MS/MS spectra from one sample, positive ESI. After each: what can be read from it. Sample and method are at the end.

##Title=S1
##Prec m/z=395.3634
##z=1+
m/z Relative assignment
395.3629 1.00 C24H47N2O2+ precursor
353.3527 0.41 C22H45N2O+ (loss of C2H2O)
336.3257 0.26 C22H42NO+ (loss of C2H5NO)
81.0699 0.13 C6H9+
95.0854 0.13 C7H11+
319.2978 0.11 C22H39O+ (loss of C2H8N2O)
97.1011 0.06 C7H13+
83.0856 0.06 C6H11+
335.3423 0.06 C22H43N2+ (loss of C2H4O2)
142.1596 0.04 C9H20N+
147.1169 0.04 C11H15+
268.8863 0.03
241.9319 0.03
111.1165 0.03 C8H15+
Assignment: Composition C24H47N2O2+; not identified further. Confidence 0.95. It comes off at 14.8 min.

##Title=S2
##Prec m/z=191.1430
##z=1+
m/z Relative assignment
191.1429 1.00 C13H19O+ precursor
173.1327 0.98 C13H17+ (loss of H2O)
131.0857 0.37 C10H11+ (loss of C3H8O)
107.0855 0.37 C8H11+ (loss of C5H8O)
147.1170 0.35 C11H15+ (loss of C2H4O)
93.0701 0.30 C7H9+ (loss of C6H10O)
108.9044 0.23
105.0697 0.12 C8H9+ (loss of C5H10O)
95.0857 0.08 C7H11+ (loss of C6H8O)
117.0702 0.08 C9H9+ (loss of C4H10O)
121.1010 0.06 C9H13+ (loss of C4H6O)
80.9425 0.06
145.1012 0.06 C11H13+ (loss of C2H6O)
Assignment: Composition C13H19O+; not identified further. Confidence 1.00. It comes off at 14.8 min.

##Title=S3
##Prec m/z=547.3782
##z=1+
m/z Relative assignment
529.3678 1.00 C36H49O3+ (loss of H2O)
417.2444 0.85 C28H33O3+
473.3047 0.80 C32H41O3+ (loss of C4H10O)
361.1802 0.71 C24H25O3+
333.1844 0.64 C23H25O2+
445.3098 0.54 C31H41O2+
377.2483 0.46 C26H33O2+
389.2492 0.42 C27H33O2+
501.3753 0.37 C35H49O2+ (loss of CH2O2)
351.1964 0.36 C23H27O3+
305.1170 0.24 C20H17O3+
407.2578 0.23 C27H35O3+
339.2318 0.19 C23H31O2+
463.3221 0.18 C31H43O3+ (loss of C5H8O)
Assignment: Best ion formula, uncertain: C36H51O4+. Confidence 0.84. It comes off at 15.0 min.
